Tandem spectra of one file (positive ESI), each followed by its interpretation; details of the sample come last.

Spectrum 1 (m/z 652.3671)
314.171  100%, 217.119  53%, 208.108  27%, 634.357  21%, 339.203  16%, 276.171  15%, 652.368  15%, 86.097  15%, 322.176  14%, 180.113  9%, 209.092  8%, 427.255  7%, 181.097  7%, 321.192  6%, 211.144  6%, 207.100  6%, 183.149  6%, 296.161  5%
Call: C30H50N7O9+; most likely C30H49N7O9 as [M+H]+. No structure assigned. Elutes at 2.0 min.
Candidates for C30H49N7O9 [M+H]+, with the chance of each: CC(C)CC(NC(=O)C1CCCN1C(=O)C(N)CCC(N)=O)C(=O)N1CCCC1C(=O)N1CCCC1C(=O)NC(C(=O)O)C(C)O (in silico): 0.16 | not listed: 0.84
Peaks: 652.368 C30H50N7O9+ (precursor) | 634.357 C30H48N7O8+ (H2O lost) | 427.255 C20H35N4O6+ | 314.171 C14H24N3O5+ | 276.171 C15H22N3O2+ | 217.119 C9H17N2O4+ | 211.144 C11H19N2O2+ | 209.092 C10H13N2O3+ | 208.108 C10H14N3O2+ | 183.149 C10H19N2O+ | 181.097 C9H13N2O2+ | 180.113 C9H14N3O+ | 86.097 C5H12N+

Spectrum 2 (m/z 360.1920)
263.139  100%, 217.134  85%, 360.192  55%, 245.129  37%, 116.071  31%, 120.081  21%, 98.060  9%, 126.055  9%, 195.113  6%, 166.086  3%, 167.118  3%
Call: Composition C19H26N3O4+; not identified further. Likely class: Polypeptides. Elutes at 2.0 min.
Peaks: 360.192 C19H26N3O4+ (precursor) | 263.139 C14H19N2O3+ (C5H7NO lost) | 245.129 C14H17N2O2+ | 217.134 C13H17N2O+ | 195.113 C10H15N2O2+ | 126.055 C6H8NO2+ | 120.081 C8H10N+ | 116.071 C5H10NO2+ | 98.060 C5H8NO+

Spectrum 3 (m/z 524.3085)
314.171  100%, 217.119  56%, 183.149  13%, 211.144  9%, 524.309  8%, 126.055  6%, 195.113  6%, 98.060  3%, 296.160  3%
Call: C25H42N5O7+; most likely C25H41N5O7 as [M+H]+. No structure assigned. Elutes at 2.0 min.
Candidates for C25H41N5O7 [M+H]+, with the chance of each: CCC(C)C(NC(=O)C1CCCN1)C(=O)N1CCCC1C(=O)N1CCCC1C(=O)NC(C(=O)O)C(C)O (in silico): 0.16 | CC(C)CC(NC(=O)C1CCCN1)C(=O)N1CCCC1C(=O)N1CCCC1C(=O)NC(C(=O)O)C(C)O (in silico): 0.08 | not listed: 0.76
Peaks: 524.309 C25H42N5O7+ (precursor) | 314.171 C14H24N3O5+ | 217.119 C9H17N2O4+ | 211.144 C11H19N2O2+ | 195.113 C10H15N2O2+ | 183.149 C10H19N2O+ | 126.055 C6H8NO2+

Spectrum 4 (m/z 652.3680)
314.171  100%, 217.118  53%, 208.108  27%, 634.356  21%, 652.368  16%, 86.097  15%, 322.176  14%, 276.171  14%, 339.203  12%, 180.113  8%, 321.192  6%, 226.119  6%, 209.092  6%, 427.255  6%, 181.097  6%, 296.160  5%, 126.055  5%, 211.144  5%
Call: C30H50N7O9+; most likely C30H49N7O9 as [M+H]+. No structure assigned. Elutes at 2.1 min.
Candidates for C30H49N7O9 [M+H]+, with the chance of each: CC(C)CC(NC(=O)C1CCCN1C(=O)C(N)CCC(N)=O)C(=O)N1CCCC1C(=O)N1CCCC1C(=O)NC(C(=O)O)C(C)O (in silico): 0.16 | not listed: 0.84
Peaks: 652.368 C30H50N7O9+ (precursor) | 634.356 C30H48N7O8+ (H2O lost) | 427.255 C20H35N4O6+ | 322.176 C16H24N3O4+ | 314.171 C14H24N3O5+ | 296.160 C14H22N3O4+ | 276.171 C15H22N3O2+ | 226.119 C10H16N3O3+ | 217.118 C9H17N2O4+ | 211.144 C11H19N2O2+ | 209.092 C10H13N2O3+ | 208.108 C10H14N3O2+ | 181.097 C9H13N2O2+ | 180.113 C9H14N3O+ | 126.055 C6H8NO2+ | 86.097 C5H12N+

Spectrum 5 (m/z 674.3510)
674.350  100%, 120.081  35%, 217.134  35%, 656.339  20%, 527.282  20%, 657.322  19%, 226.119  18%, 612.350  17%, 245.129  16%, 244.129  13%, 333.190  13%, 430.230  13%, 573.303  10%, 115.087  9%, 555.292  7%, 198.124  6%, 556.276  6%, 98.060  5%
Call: C30H49N7NaO9+; most likely C30H49N7O9 as [M+Na]+. No structure assigned. Another ion of the same compound would help confirm this. Elutes at 2.1 min.
Peaks: 674.350 C30H49N7NaO9+ (precursor) | 657.322 C30H46N6NaO9+ (NH3 lost) | 656.339 C30H47N7NaO8+ (H2O lost) | 612.350 C29H47N7NaO6+ (CH2O3 lost) | 245.129 C14H17N2O2+ | 226.119 C10H16N3O3+ | 217.134 C13H17N2O+ | 198.124 C9H16N3O2+ | 120.081 C8H10N+ | 115.087 C5H11N2O+ | 98.060 C5H8NO+

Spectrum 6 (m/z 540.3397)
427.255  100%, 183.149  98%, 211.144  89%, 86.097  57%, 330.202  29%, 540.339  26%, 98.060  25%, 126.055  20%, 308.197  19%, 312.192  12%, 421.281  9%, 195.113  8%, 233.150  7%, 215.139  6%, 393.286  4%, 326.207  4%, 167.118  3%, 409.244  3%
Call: C26H46N5O7+; most likely C26H45N5O7 as [M+H]+. No structure assigned. Likely class: Polypeptides. Elutes at 2.2 min.
Candidates for C26H45N5O7 [M+H]+, with the chance of each: CCC(C)C(N)C(=O)N1CCCC1C(=O)N1CCCC1C(=O)NC(CC(C)C)C(=O)NC(C(=O)O)C(C)O: 0.46 | CCC(C)C(N)C(=O)N1CCCC1C(=O)N1CCCC1C(=O)NC(C(=O)NC(C(=O)O)C(C)O)C(C)CC (in silico): 0.04 | CC(C)CC(N)C(=O)N1CCCC1C(=O)N1CCCC1C(=O)NC(CC(C)C)C(=O)NC(C(=O)O)C(C)O (in silico): 0.03 | not listed: 0.47
Peaks: 540.339 C26H46N5O7+ (precursor) | 427.255 C20H35N4O6+ | 421.281 C22H37N4O4+ | 330.202 C15H28N3O5+ | 312.192 C15H26N3O4+ | 308.197 C16H26N3O3+ | 233.150 C10H21N2O4+ | 215.139 C10H19N2O3+ | 211.144 C11H19N2O2+ | 195.113 C10H15N2O2+ | 183.149 C10H19N2O+ | 126.055 C6H8NO2+ | 98.060 C5H8NO+ | 86.097 C5H12N+

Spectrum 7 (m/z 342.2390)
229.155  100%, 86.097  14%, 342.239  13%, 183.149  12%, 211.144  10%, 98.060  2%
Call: [M+H]+ of diprotin A (C17H31N3O4); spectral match. CCC(C)C(N)C(=O)N1CCCC1C(=O)NC(C(=O)O)C(C)CC A positional isomer or stereoisomer could give the same spectrum. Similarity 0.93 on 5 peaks. Elutes at 2.2 min.
Peaks: 342.239 C17H32N3O4+ (precursor) | 229.155 C11H21N2O3+ | 211.144 C11H19N2O2+ | 183.149 C10H19N2O+ | 98.060 C5H8NO+ | 86.097 C5H12N+

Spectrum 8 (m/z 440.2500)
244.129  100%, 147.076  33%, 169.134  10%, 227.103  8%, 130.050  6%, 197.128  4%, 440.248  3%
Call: C20H34N5O6+; most likely C20H33N5O6 as [M+H]+. No structure assigned. Likely class: Polypeptides. Elutes at 2.2 min.
Candidates for C20H33N5O6 [M+H]+, with the chance of each: CC(C)C(NC(=O)C1CCCN1)C(=O)N1CCCC1C(=O)NC(CCC(N)=O)C(=O)O (in silico): 0.24 | not listed: 0.76
Peaks: 440.248 C20H34N5O6+ (precursor) | 244.129 C10H18N3O4+ | 227.103 C10H15N2O4+ | 197.128 C10H17N2O2+ | 169.134 C9H17N2O+ | 147.076 C5H11N2O3+ | 130.050 C5H8NO3+

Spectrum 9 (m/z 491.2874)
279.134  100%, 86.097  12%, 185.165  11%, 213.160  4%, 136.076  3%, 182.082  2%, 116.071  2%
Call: C25H39N4O6+; most likely C25H38N4O6 as [M+H]+. No structure assigned. Elutes at 2.2 min.
Candidates for C25H38N4O6 [M+H]+, with the chance of each: CCC(C)C(NC(=O)C(N)C(C)C)C(=O)N1CCCC1C(=O)NC(Cc1ccc(O)cc1)C(=O)O (in silico): 0.05 | CC(C)CC(N)C(=O)NC(C(=O)N1CCCC1C(=O)NC(Cc1ccc(O)cc1)C(=O)O)C(C)C (in silico): 0.03 | CCC(C)C(N)C(=O)NC(C(=O)N1CCCC1C(=O)NC(Cc1ccc(O)cc1)C(=O)O)C(C)C (in silico): 0.03 | CC(C)CC(NC(=O)C(N)C(C)C)C(=O)N1CCCC1C(=O)NC(Cc1ccc(O)cc1)C(=O)O (in silico): 0.03 | not listed: 0.86
Peaks: 279.134 C14H19N2O4+ | 185.165 C10H21N2O+ | 86.097 C5H12N+

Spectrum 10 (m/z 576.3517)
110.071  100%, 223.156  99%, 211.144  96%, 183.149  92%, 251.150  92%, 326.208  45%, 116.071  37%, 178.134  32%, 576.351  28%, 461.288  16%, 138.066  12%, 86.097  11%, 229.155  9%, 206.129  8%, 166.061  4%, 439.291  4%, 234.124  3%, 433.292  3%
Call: C28H46N7O6+; most likely C28H45N7O6 as [M+H]+. No structure assigned. Elutes at 2.2 min.
Candidates for C28H45N7O6 [M+H]+, with the chance of each: CC(C)CC(NC(=O)C1CCCN1C(=O)C(CC(C)C)NC(=O)C(N)Cc1cnc[nH]1)C(=O)N1CCCC1C(=O)O: 0.30 | CC(C)CC(N)C(=O)NC(Cc1cnc[nH]1)C(=O)N1CCCC1C(=O)NC(CC(C)C)C(=O)N1CCCC1C(=O)O (in silico): 0.04 | not listed: 0.66
Peaks: 576.351 C28H46N7O6+ (precursor) | 461.288 C23H37N6O4+ | 229.155 C11H21N2O3+ | 223.156 C11H19N4O+ | 211.144 C11H19N2O2+ | 206.129 C11H16N3O+ | 183.149 C10H19N2O+ | 178.134 C10H16N3+ | 138.066 C6H8N3O+ | 116.071 C5H10NO2+ | 110.071 C5H8N3+ | 86.097 C5H12N+

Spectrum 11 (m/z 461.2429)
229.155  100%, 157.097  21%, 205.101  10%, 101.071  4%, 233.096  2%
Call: Composition C20H37N4O6S+; not identified further. Likely class: Carboxylic acids and derivatives. Elutes at 2.2 min.
Peaks: 229.155 C11H21N2O3+ | 157.097 C7H13N2O2+

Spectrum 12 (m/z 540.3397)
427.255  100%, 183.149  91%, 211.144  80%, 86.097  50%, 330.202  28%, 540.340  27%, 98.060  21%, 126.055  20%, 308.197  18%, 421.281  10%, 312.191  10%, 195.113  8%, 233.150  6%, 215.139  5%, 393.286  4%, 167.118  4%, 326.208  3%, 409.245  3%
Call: C26H46N5O7+; most likely C26H45N5O7 as [M+H]+. No structure assigned. Elutes at 2.3 min.
Candidates for C26H45N5O7 [M+H]+, with the chance of each: CCC(C)C(N)C(=O)N1CCCC1C(=O)N1CCCC1C(=O)NC(CC(C)C)C(=O)NC(C(=O)O)C(C)O: 0.46 | CCC(C)C(N)C(=O)N1CCCC1C(=O)N1CCCC1C(=O)NC(C(=O)NC(C(=O)O)C(C)O)C(C)CC (in silico): 0.04 | CC(C)CC(N)C(=O)N1CCCC1C(=O)N1CCCC1C(=O)NC(CC(C)C)C(=O)NC(C(=O)O)C(C)O (in silico): 0.03 | not listed: 0.47
Peaks: 540.340 C26H46N5O7+ (precursor) | 427.255 C20H35N4O6+ | 421.281 C22H37N4O4+ | 330.202 C15H28N3O5+ | 312.191 C15H26N3O4+ | 308.197 C16H26N3O3+ | 233.150 C10H21N2O4+ | 215.139 C10H19N2O3+ | 211.144 C11H19N2O2+ | 195.113 C10H15N2O2+ | 183.149 C10H19N2O+ | 167.118 C9H15N2O+ | 126.055 C6H8NO2+ | 98.060 C5H8NO+ | 86.097 C5H12N+

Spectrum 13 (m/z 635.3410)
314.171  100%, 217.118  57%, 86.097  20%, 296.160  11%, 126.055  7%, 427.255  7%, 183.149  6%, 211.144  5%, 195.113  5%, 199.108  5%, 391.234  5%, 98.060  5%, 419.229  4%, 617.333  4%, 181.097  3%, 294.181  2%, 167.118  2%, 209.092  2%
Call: C30H47N6O9+; most likely C30H46N6O9 as [M+H]+. No structure assigned. Elutes at 2.3 min.
Candidates for C30H46N6O9 [M+H]+, with the chance of each: CC(C)CC(NC(=O)C1CCCN1C(=O)C1CCC(=O)N1)C(=O)N1CCCC1C(=O)N1CCCC1C(=O)NC(C(=O)O)C(C)O (in silico): 0.13 | CCC(C)C(NC(=O)C1CCCN1C(=O)C1CCC(=O)N1)C(=O)N1CCCC1C(=O)N1CCCC1C(=O)NC(C(=O)O)C(C)O (in silico): 0.03 | not listed: 0.84
Peaks: 427.255 C20H35N4O6+ | 314.171 C14H24N3O5+ | 296.160 C14H22N3O4+ | 217.118 C9H17N2O4+ | 211.144 C11H19N2O2+ | 199.108 C9H15N2O3+ | 195.113 C10H15N2O2+ | 183.149 C10H19N2O+ | 126.055 C6H8NO2+ | 98.060 C5H8NO+ | 86.097 C5H12N+

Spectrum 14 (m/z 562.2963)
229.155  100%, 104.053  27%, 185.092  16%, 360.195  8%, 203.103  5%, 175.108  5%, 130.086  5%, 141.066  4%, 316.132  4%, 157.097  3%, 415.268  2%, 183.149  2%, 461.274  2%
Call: No annotation. Elutes at 2.3 min.

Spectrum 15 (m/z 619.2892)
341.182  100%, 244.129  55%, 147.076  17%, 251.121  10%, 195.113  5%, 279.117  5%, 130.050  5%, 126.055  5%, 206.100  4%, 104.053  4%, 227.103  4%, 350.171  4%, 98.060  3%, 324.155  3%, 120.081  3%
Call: C29H43N6O7S+; most likely C29H42N6O7S as [M+H]+. No structure assigned. Elutes at 2.3 min.
Candidates for C29H42N6O7S [M+H]+, with the chance of each: CSCCC(N)C(=O)NC(Cc1ccccc1)C(=O)N1CCCC1C(=O)N1CCCC1C(=O)NC(CCC(N)=O)C(=O)O (in silico): 0.22 | not listed: 0.78
Peaks: 341.182 C15H25N4O5+ | 251.121 C13H19N2OS+ | 244.129 C10H18N3O4+ | 206.100 C12H16NS+ | 195.113 C10H15N2O2+ | 147.076 C5H11N2O3+ | 130.050 C5H8NO3+ | 126.055 C6H8NO2+

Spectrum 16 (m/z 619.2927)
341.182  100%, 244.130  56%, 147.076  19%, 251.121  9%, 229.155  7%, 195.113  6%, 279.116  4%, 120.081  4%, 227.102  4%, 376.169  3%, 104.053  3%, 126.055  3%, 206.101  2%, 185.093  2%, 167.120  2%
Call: C29H43N6O7S+; most likely C29H42N6O7S as [M+H]+. No structure assigned. Likely class: Polypeptides. Elutes at 2.3 min.
Candidates for C29H42N6O7S [M+H]+, with the chance of each: CSCCC(N)C(=O)NC(Cc1ccccc1)C(=O)N1CCCC1C(=O)N1CCCC1C(=O)NC(CCC(N)=O)C(=O)O (in silico): 0.22 | not listed: 0.78
Peaks: 341.182 C15H25N4O5+ | 251.121 C13H19N2OS+ | 244.130 C10H18N3O4+ | 229.155 C11H21N2O3+ | 195.113 C10H15N2O2+ | 147.076 C5H11N2O3+

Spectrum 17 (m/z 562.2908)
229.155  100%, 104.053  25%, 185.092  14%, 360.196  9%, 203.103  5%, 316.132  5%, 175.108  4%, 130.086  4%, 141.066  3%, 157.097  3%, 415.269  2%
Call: C24H44N5O8S+; most likely C24H43N5O8S as [M+H]+. No structure assigned. Elutes at 2.3 min.
Peaks: 360.196 C16H30N3O4S+ | 316.132 C13H22N3O4S+ | 229.155 C11H21N2O3+ | 203.103 C8H15N2O4+ | 185.092 C8H13N2O3+ | 175.108 C7H15N2O3+ | 104.053 C4H10NS+

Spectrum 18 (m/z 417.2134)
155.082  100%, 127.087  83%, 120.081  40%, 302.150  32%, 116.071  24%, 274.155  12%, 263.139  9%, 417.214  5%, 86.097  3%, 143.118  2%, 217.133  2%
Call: C21H29N4O5+; most likely C21H28N4O5 as [M+H]+. No structure assigned. Elutes at 2.4 min.
Candidates for C21H28N4O5 [M+H]+, with the chance of each: NCC(=O)N1CCCC1C(=O)NC(Cc1ccccc1)C(=O)N1CCCC1C(=O)O (in silico): 0.21 | not listed: 0.79
Peaks: 417.214 C21H29N4O5+ (precursor) | 302.150 C16H20N3O3+ | 274.155 C15H20N3O2+ | 263.139 C14H19N2O3+ | 155.082 C7H11N2O2+ | 127.087 C6H11N2O+ | 120.081 C8H10N+ | 116.071 C5H10NO2+

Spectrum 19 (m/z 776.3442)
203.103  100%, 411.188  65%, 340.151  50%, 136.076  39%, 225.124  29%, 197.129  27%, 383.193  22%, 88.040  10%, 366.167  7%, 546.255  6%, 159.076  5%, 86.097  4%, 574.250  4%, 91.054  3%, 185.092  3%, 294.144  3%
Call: C35H50N7O13+; most likely C35H49N7O13 as [M+H]+. No structure assigned. Elutes at 2.4 min.
Candidates for C35H49N7O13 [M+H]+, with the chance of each: CC(C)CC(NC(=O)C1CCC(=O)N1)C(=O)NC(CC(=O)O)C(=O)NC(C)C(=O)NC(Cc1ccc(O)cc1)C(=O)N1CCCC1C(=O)NC(CO)C(=O)O (in silico): 0.10 | not listed: 0.90
Peaks: 225.124 C11H17N2O3+ | 203.103 C8H15N2O4+ | 197.129 C10H17N2O2+ | 159.076 C6H11N2O3+ | 136.076 C8H10NO+ | 88.040 C3H6NO2+ | 86.097 C5H12N+

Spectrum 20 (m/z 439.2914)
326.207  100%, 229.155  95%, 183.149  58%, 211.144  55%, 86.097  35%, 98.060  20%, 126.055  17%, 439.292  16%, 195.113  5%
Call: C22H39N4O5+; most likely C22H38N4O5 as [M+H]+. No structure assigned. Elutes at 2.4 min.
Candidates for C22H38N4O5 [M+H]+, with the chance of each: CC(C)CC(N)C(=O)N1CCCC1C(=O)N1CCCC1C(=O)NC(CC(C)C)C(=O)O: 0.09 | CCC(C)C(N)C(=O)N1CCCC1C(=O)N1CCCC1C(=O)NC(CC(C)C)C(=O)O (in silico): 0.07 | CCC(C)C(NC(=O)C1CCCN1C(=O)C1CCCN1C(=O)C(N)CC(C)C)C(=O)O (in silico): 0.04 | CCC(C)C(N)C(=O)N1CCCC1C(=O)N1CCCC1C(=O)NC(C(=O)O)C(C)CC (in silico): 0.04 | not listed: 0.76
Peaks: 439.292 C22H39N4O5+ (precursor) | 326.207 C16H28N3O4+ | 229.155 C11H21N2O3+ | 211.144 C11H19N2O2+ | 195.113 C10H15N2O2+ | 183.149 C10H19N2O+ | 126.055 C6H8NO2+ | 98.060 C5H8NO+ | 86.097 C5H12N+

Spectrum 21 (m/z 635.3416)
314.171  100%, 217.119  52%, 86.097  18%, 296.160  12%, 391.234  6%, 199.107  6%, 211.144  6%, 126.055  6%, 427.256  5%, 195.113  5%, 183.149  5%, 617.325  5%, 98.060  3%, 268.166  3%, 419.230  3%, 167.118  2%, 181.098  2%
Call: C30H47N6O9+; most likely C30H46N6O9 as [M+H]+. No structure assigned. Likely class: Polypeptides. Elutes at 2.4 min.
Candidates for C30H46N6O9 [M+H]+, with the chance of each: CC(C)CC(NC(=O)C1CCCN1C(=O)C1CCC(=O)N1)C(=O)N1CCCC1C(=O)N1CCCC1C(=O)NC(C(=O)O)C(C)O (in silico): 0.13 | CCC(C)C(NC(=O)C1CCCN1C(=O)C1CCC(=O)N1)C(=O)N1CCCC1C(=O)N1CCCC1C(=O)NC(C(=O)O)C(C)O (in silico): 0.03 | not listed: 0.84
Peaks: 427.256 C20H35N4O6+ | 314.171 C14H24N3O5+ | 296.160 C14H22N3O4+ | 217.119 C9H17N2O4+ | 211.144 C11H19N2O2+ | 199.107 C9H15N2O3+ | 195.113 C10H15N2O2+ | 183.149 C10H19N2O+ | 126.055 C6H8NO2+ | 86.097 C5H12N+

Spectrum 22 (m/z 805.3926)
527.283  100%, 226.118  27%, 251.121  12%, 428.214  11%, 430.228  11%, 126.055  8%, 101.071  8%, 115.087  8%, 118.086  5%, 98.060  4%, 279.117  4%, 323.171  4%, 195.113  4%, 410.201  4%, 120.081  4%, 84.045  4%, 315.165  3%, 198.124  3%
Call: C37H57N8O10S+; most likely C37H56N8O10S as [M+H]+. No structure assigned. Elutes at 2.4 min.
Candidates for C37H56N8O10S [M+H]+, with the chance of each: CSCCC(N)C(=O)NC(Cc1ccccc1)C(=O)N1CCCC1C(=O)N1CCCC1C(=O)NC(CCC(N)=O)C(=O)NC(CO)C(=O)NC(C(=O)O)C(C)C (in silico): 0.19 | not listed: 0.81
Peaks: 226.118 C10H16N3O3+ | 126.055 C6H8NO2+ | 118.086 C5H12NO2+ | 115.087 C5H11N2O+ | 101.071 C4H9N2O+ | 98.060 C5H8NO+

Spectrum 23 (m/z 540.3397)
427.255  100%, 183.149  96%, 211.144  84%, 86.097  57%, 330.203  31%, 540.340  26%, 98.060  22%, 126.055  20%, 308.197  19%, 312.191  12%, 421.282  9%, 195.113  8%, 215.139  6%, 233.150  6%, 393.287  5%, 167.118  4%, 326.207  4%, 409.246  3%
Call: C26H46N5O7+; most likely C26H45N5O7 as [M+H]+. No structure assigned. Elutes at 2.5 min.
Candidates for C26H45N5O7 [M+H]+, with the chance of each: CCC(C)C(N)C(=O)N1CCCC1C(=O)N1CCCC1C(=O)NC(CC(C)C)C(=O)NC(C(=O)O)C(C)O: 0.46 | CCC(C)C(N)C(=O)N1CCCC1C(=O)N1CCCC1C(=O)NC(C(=O)NC(C(=O)O)C(C)O)C(C)CC (in silico): 0.04 | CC(C)CC(N)C(=O)N1CCCC1C(=O)N1CCCC1C(=O)NC(CC(C)C)C(=O)NC(C(=O)O)C(C)O (in silico): 0.03 | not listed: 0.47
Peaks: 540.340 C26H46N5O7+ (precursor) | 427.255 C20H35N4O6+ | 421.282 C22H37N4O4+ | 330.203 C15H28N3O5+ | 312.191 C15H26N3O4+ | 308.197 C16H26N3O3+ | 233.150 C10H21N2O4+ | 215.139 C10H19N2O3+ | 211.144 C11H19N2O2+ | 195.113 C10H15N2O2+ | 183.149 C10H19N2O+ | 126.055 C6H8NO2+ | 98.060 C5H8NO+ | 86.097 C5H12N+

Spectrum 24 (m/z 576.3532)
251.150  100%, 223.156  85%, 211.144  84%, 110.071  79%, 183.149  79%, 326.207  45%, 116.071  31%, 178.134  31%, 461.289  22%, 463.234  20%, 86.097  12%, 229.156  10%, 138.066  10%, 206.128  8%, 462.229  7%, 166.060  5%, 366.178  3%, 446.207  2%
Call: C28H46N7O6+; most likely C28H45N7O6 as [M+H]+. No structure assigned. Elutes at 2.5 min.
Candidates for C28H45N7O6 [M+H]+, with the chance of each: CC(C)CC(NC(=O)C1CCCN1C(=O)C(CC(C)C)NC(=O)C(N)Cc1cnc[nH]1)C(=O)N1CCCC1C(=O)O: 0.30 | CC(C)CC(N)C(=O)NC(Cc1cnc[nH]1)C(=O)N1CCCC1C(=O)NC(CC(C)C)C(=O)N1CCCC1C(=O)O (in silico): 0.04 | not listed: 0.66
Peaks: 326.207 C16H28N3O4+ | 229.156 C11H21N2O3+ | 223.156 C11H19N4O+ | 211.144 C11H19N2O2+ | 206.128 C11H16N3O+ | 183.149 C10H19N2O+ | 178.134 C10H16N3+ | 166.060 C7H8N3O2+ | 138.066 C6H8N3O+ | 116.071 C5H10NO2+ | 110.071 C5H8N3+ | 86.097 C5H12N+

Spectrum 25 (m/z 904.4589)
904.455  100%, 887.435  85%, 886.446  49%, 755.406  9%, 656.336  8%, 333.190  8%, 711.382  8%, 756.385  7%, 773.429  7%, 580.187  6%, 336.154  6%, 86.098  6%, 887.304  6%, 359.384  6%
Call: No annotation. Elutes at 2.5 min.

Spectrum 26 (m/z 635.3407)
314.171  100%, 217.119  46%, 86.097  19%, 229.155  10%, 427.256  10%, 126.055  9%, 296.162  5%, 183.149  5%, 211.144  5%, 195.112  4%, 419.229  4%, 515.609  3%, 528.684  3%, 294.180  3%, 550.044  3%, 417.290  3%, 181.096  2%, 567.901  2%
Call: C30H47N6O9+; most likely C30H46N6O9 as [M+H]+. No structure assigned. Elutes at 2.5 min.
Candidates for C30H46N6O9 [M+H]+, with the chance of each: CC(C)CC(NC(=O)C1CCCN1C(=O)C1CCC(=O)N1)C(=O)N1CCCC1C(=O)N1CCCC1C(=O)NC(C(=O)O)C(C)O (in silico): 0.13 | CCC(C)C(NC(=O)C1CCCN1C(=O)C1CCC(=O)N1)C(=O)N1CCCC1C(=O)N1CCCC1C(=O)NC(C(=O)O)C(C)O (in silico): 0.03 | not listed: 0.84
Peaks: 427.256 C20H35N4O6+ | 314.171 C14H24N3O5+ | 229.155 C11H21N2O3+ | 217.119 C9H17N2O4+ | 211.144 C11H19N2O2+ | 183.149 C10H19N2O+ | 126.055 C6H8NO2+ | 86.097 C5H12N+

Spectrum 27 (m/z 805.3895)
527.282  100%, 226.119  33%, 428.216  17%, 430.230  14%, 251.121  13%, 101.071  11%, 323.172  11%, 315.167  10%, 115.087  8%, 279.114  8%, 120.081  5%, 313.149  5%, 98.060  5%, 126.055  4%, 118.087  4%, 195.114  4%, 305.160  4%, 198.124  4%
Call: C37H57N8O10S+; most likely C37H56N8O10S as [M+H]+. No structure assigned. Elutes at 2.5 min.
Candidates for C37H56N8O10S [M+H]+, with the chance of each: CSCCC(N)C(=O)NC(Cc1ccccc1)C(=O)N1CCCC1C(=O)N1CCCC1C(=O)NC(CCC(N)=O)C(=O)NC(CO)C(=O)NC(C(=O)O)C(C)C (in silico): 0.19 | not listed: 0.81
Peaks: 279.114 C10H15N8S+ | 226.119 C10H16N3O3+ | 126.055 C6H8NO2+ | 120.081 C8H10N+ | 118.087 C5H12NO2+ | 115.087 C5H11N2O+ | 101.071 C4H9N2O+ | 98.060 C5H8NO+

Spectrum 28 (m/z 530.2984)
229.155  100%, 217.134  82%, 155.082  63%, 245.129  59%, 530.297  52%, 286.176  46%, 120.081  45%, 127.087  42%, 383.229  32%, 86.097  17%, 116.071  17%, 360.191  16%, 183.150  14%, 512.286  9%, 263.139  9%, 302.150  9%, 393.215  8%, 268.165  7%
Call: C27H40N5O6+; most likely C27H39N5O6 as [M+H]+. No structure assigned. Elutes at 2.5 min.
Candidates for C27H39N5O6 [M+H]+, with the chance of each: CCC(C)C(NC(=O)C1CCCN1C(=O)CNC(=O)C1CCCN1C(=O)C(N)Cc1ccccc1)C(=O)O: 0.30 | CC(C)CC(NC(=O)C1CCCN1C(=O)CNC(=O)C1CCCN1C(=O)C(N)Cc1ccccc1)C(=O)O (in silico): 0.07 | not listed: 0.63
Peaks: 530.297 C27H40N5O6+ (precursor) | 512.286 C27H38N5O5+ (H2O lost) | 383.229 C18H31N4O5+ | 360.191 C19H26N3O4+ | 302.150 C16H20N3O3+ | 286.176 C13H24N3O4+ | 268.165 C13H22N3O3+ | 263.139 C14H19N2O3+ | 245.129 C14H17N2O2+ | 229.155 C11H21N2O3+ | 217.134 C13H17N2O+ | 183.150 C10H19N2O+ | 155.082 C7H11N2O2+ | 127.087 C6H11N2O+ | 120.081 C8H10N+ | 116.071 C5H10NO2+ | 86.097 C5H12N+

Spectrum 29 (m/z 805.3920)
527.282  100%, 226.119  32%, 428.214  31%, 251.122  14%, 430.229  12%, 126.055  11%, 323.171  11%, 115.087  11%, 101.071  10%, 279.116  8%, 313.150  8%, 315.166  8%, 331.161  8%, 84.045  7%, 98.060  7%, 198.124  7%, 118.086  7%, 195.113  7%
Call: C37H57N8O10S+; most likely C37H56N8O10S as [M+H]+. No structure assigned. Elutes at 2.5 min.
Candidates for C37H56N8O10S [M+H]+, with the chance of each: CSCCC(N)C(=O)NC(Cc1ccccc1)C(=O)N1CCCC1C(=O)N1CCCC1C(=O)NC(CCC(N)=O)C(=O)NC(CO)C(=O)NC(C(=O)O)C(C)C (in silico): 0.19 | not listed: 0.81
Peaks: 226.119 C10H16N3O3+ | 198.124 C9H16N3O2+ | 126.055 C6H8NO2+ | 118.086 C5H12NO2+ | 115.087 C5H11N2O+ | 101.071 C4H9N2O+ | 98.060 C5H8NO+ | 84.045 C4H6NO+

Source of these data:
Organisms in the study include: Pseudomonas, Bacillus
Acquired on: Q Exactive
Preparation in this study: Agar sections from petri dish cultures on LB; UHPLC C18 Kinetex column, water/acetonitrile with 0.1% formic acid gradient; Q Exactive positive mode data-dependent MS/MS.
Time: 48 h
Medium: LB agar
Dataset: Pseud Bac timecourse 2
